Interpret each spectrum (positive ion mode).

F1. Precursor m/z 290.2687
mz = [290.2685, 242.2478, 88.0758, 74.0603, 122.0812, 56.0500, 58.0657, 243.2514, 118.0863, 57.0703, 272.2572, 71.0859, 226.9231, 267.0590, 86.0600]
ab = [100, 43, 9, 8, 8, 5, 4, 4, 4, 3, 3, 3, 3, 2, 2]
Fragment formulas: 242.2478 C15H32NO+, 122.0812 C4H12NO3+, 88.0758 C4H10NO+, 74.0603 C3H8NO+. Ion C16H36NO3+, likely [M+H]+ of C16H35NO3; structure open. Likely class: Organonitrogen compounds. tR 5.1 min.
Chance of each structure for C16H35NO3 [M+H]+: N,N-bis(2-hydroxyethyl)dodecan-1-amine oxide, CCCCCCCCCCCC[N+]([O-])(CCO)CCO (49%); none of these (51%)

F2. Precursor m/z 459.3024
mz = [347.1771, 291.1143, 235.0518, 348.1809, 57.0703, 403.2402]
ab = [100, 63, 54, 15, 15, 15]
Fragment formulas: 403.2402 C24H36O3P+, 347.1771 C20H28O3P+, 291.1143 C16H20O3P+, 235.0518 C12H12O3P+, 57.0703 C4H9+. Ion C28H44O3P+, likely [M+H]+ of C28H43O3P; structure open. Likely class: Benzene and substituted derivatives. tR 9.1 min.
Chance of each structure for C28H43O3P [M+H]+: bis(2,4-ditert-butylphenyl) hydrogen phosphite, CC(C)(C)c1ccc(OP(O)Oc2ccc(C(C)(C)C)cc2C(C)(C)C)c(C(C)(C)C)c1 (49%); bis(3,5-ditert-butylphenyl) hydrogen phosphite, CC(C)(C)c1cc(OP(O)Oc2cc(C(C)(C)C)cc(C(C)(C)C)c2)cc(C(C)(C)C)c1 (3%); bis(3,4-ditert-butylphenyl) hydrogen phosphite, CC(C)(C)c1ccc(OP(O)Oc2ccc(C(C)(C)C)c(C(C)(C)C)c2)cc1C(C)(C)C (3%); none of these (45%)

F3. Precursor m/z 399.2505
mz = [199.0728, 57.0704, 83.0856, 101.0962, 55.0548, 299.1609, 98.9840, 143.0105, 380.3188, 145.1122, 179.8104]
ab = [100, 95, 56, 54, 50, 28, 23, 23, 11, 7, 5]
Assigned ions: 199.0728 C6H16O5P+, 101.0962 C6H13O+, 83.0856 C6H11+, 57.0704 C4H9+. Tri(butoxyethyl)phosphate, CCCCOCCOP(=O)(OCCOCCCC)OCCOCCCC; C18H39O7P, [M+H]+. No standard was run. tR 6.5 min.
Chance of each structure for C18H39O7P [M+H]+: Tri(butoxyethyl)phosphate, CCCCOCCOP(=O)(OCCOCCCC)OCCOCCCC (97%); none of these (3%)

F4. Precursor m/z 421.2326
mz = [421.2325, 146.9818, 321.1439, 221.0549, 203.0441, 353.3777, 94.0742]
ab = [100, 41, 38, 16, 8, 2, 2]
Assigned ions: 321.1439 C12H27NaO6P+, 221.0549 C6H15NaO5P+, 203.0441 C6H13NaO4P+, 146.9818 C2H5NaO4P+. Ion C18H39NaO7P+, likely [M+Na]+ of C18H39O7P; structure open. tR 6.5 min.
Chance of each structure for C18H39O7P [M+Na]+: Tri(butoxyethyl)phosphate, CCCCOCCOP(=O)(OCCOCCCC)OCCOCCCC (17%); none of these (83%)

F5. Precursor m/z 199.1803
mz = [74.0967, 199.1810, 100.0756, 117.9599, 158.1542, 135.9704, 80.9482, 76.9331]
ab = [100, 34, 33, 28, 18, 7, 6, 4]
Main product ions: 100.0756 C5H10NO+, 74.0967 C4H12N+. Ion C11H23N2O+, likely [M+H]+ of C11H22N2O; structure open. tR 9.0 min.
Chance of each structure for C11H22N2O [M+H]+: 3-cyclohexyl-1,1-diethylurea, CCN(CC)C(=O)NC1CCCCC1 (35%); none of these (65%)

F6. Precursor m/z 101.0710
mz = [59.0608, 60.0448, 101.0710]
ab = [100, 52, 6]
Assigned ions: 60.0448 C2H6NO+, 59.0608 C2H7N2+. The ion is C4H9N2O+. tR 8.9 min.

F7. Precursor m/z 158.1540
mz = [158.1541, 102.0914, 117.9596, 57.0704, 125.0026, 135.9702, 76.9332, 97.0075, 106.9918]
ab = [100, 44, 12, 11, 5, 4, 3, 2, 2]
Fragments: 102.0914 C5H12NO+, 57.0704 C4H9+. Ion C9H20NO+, likely [M+H]+ of C9H19NO; structure open. tR 4.6 min.

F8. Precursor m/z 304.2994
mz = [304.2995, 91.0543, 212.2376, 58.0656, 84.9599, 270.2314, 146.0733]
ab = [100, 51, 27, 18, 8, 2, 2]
Peaks explained: 212.2376 C14H30N+, 91.0543 C7H7+, 58.0656 C3H8N+. Benzododecinium, CCCCCCCCCCCC[N+](C)(C)Cc1ccccc1 or a close isomer (C21H38N, [M]+). tR 6.3 min.
Chance of each structure for C21H38N [M]+: Benzododecinium, CCCCCCCCCCCC[N+](C)(C)Cc1ccccc1 (96%); none of these (4%)

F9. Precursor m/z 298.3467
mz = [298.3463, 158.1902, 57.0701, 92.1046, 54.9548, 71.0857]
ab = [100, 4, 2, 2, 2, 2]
Assigned ions: 158.1902 C10H24N+, 71.0857 C5H11+, 57.0701 C4H9+. The ion is C20H44N+. Likely class: Organonitrogen compounds. tR 6.8 min.

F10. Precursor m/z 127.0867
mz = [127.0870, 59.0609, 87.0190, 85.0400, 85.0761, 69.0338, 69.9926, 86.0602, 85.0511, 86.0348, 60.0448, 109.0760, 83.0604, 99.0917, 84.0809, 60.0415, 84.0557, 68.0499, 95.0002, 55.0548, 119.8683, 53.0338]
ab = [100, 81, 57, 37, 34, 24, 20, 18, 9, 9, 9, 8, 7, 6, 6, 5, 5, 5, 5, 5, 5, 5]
Main product ions: 85.0761 C4H9N2+, 85.0400 C3H5N2O+, 59.0609 C2H7N2+. Ion C6H11N2O+, likely [M+H]+ of C6H10N2O; structure open. tR 9.3 min.
Chance of each structure for C6H10N2O [M+H]+: 2,4-dimethyl-4,5-dihydro-1H-pyrimidin-6-one, CC1=NC(C)CC(=O)N1 (50%); none of these (50%)

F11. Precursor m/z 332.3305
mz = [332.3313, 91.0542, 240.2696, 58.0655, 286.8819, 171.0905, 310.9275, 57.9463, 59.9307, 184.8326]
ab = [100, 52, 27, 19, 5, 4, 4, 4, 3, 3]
Benzyl-dimethyl-tetradecylammonium, CCCCCCCCCCCCCC[N+](C)(C)Cc1ccccc1 or a close isomer (C23H42N, [M]+). tR 7.1 min.
Chance of each structure for C23H42N [M]+: Benzyl-dimethyl-tetradecylammonium, CCCCCCCCCCCCCC[N+](C)(C)Cc1ccccc1 (94%); none of these (6%)

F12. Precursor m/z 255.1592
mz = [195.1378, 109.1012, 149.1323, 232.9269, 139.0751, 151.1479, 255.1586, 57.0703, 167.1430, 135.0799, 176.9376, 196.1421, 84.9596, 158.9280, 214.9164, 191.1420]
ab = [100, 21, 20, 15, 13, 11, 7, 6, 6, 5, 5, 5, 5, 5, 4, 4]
Main product ions: 195.1378 C12H19O2+, 151.1479 C11H19+, 149.1323 C11H17+, 139.0751 C8H11O2+, 109.1012 C8H13+, 57.0703 C4H9+. Ion C14H23O4+, likely [M+H]+ of C14H22O4; structure open. tR 4.8 min.

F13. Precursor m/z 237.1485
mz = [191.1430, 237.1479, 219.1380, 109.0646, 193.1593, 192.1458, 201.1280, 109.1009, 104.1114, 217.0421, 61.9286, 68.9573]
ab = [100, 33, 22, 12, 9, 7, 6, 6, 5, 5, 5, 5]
Ion C14H21O3+, likely [M+H]+ of C14H20O3; structure open. tR 4.8 min.

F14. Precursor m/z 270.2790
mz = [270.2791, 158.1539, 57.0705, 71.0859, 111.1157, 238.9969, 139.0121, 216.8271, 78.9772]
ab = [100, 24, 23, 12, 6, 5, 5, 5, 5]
Ion C17H36NO+, likely [M+H]+ of C17H35NO; structure open. tR 7.9 min.
Chance of each structure for C17H35NO [M+H]+: N,N-bis(2-ethylhexyl)formamide, CCCCC(CC)CN(C=O)CC(CC)CCCC (28%); N,N-dioctylformamide, CCCCCCCCN(C=O)CCCCCCCC (6%); N-octylnonanamide, CCCCCCCCNC(=O)CCCCCCCC (4%); none of these (62%)

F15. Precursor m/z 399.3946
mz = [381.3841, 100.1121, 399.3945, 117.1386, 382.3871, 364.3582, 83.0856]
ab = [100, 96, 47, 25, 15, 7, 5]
Assigned ions: 381.3841 C24H49N2O+, 117.1386 C6H17N2+, 100.1121 C6H14N+. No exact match. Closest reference: 3-hydroxyoctadecanoyl amylamine, CCCCCCCCCCCCCCCC(O)CC(=O)NCCCCC ([M+H]+ 370.3680), shifted by +29.0265 (+CH3N). So [M+H]+ of C24H50N2O2. The scaffold is a hypothesis. tR 5.5 min.

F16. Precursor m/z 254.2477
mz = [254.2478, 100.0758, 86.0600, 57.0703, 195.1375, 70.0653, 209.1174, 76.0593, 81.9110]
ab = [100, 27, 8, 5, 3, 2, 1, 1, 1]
Fragments: 100.0758 C5H10NO+, 86.0600 C4H8NO+, 57.0703 C4H9+. The ion is C16H32NO+. tR 5.2 min.

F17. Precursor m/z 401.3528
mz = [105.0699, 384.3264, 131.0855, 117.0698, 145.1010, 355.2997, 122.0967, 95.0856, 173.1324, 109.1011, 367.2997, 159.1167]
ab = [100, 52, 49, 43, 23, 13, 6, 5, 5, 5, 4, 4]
Peaks explained: 384.3264 C26H42NO+, 355.2997 C25H39O+, 145.1010 C11H13+, 131.0855 C10H11+, 117.0698 C9H9+, 105.0699 C8H9+. The ion is C26H45N2O+. tR 5.6 min.

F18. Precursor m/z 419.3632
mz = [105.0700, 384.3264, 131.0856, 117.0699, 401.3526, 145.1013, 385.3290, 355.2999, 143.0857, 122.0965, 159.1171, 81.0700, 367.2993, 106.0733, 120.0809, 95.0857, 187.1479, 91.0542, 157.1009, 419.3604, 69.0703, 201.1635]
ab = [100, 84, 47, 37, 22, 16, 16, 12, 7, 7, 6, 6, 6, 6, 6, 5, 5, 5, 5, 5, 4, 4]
Fragment formulas: 384.3264 C26H42NO+, 131.0856 C10H11+, 105.0700 C8H9+. Ion C26H47N2O2+, likely [M+H]+ of C26H46N2O2; structure open. tR 5.6 min.

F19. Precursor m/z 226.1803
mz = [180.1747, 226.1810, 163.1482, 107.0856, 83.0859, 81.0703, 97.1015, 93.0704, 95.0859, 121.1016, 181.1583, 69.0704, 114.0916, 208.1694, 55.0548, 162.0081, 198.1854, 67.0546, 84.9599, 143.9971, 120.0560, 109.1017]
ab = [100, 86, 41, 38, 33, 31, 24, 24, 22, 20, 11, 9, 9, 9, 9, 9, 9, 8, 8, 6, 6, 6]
Main product ions: 180.1747 C12H22N+, 163.1482 C12H19+, 107.0856 C8H11+, 83.0859 C6H11+. The ion is C13H24NO2+. tR 4.3 min.

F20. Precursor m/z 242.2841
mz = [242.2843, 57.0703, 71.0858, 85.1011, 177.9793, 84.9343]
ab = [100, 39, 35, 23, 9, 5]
Fragment formulas: 71.0858 C5H11+, 57.0703 C4H9+. The ion is C16H36N+. Likely class: Organonitrogen compounds. tR 6.6 min.

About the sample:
Acquired on: Q Exactive
Method: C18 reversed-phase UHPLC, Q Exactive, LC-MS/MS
Run type: blank
Study: ONR - Primary - Standards
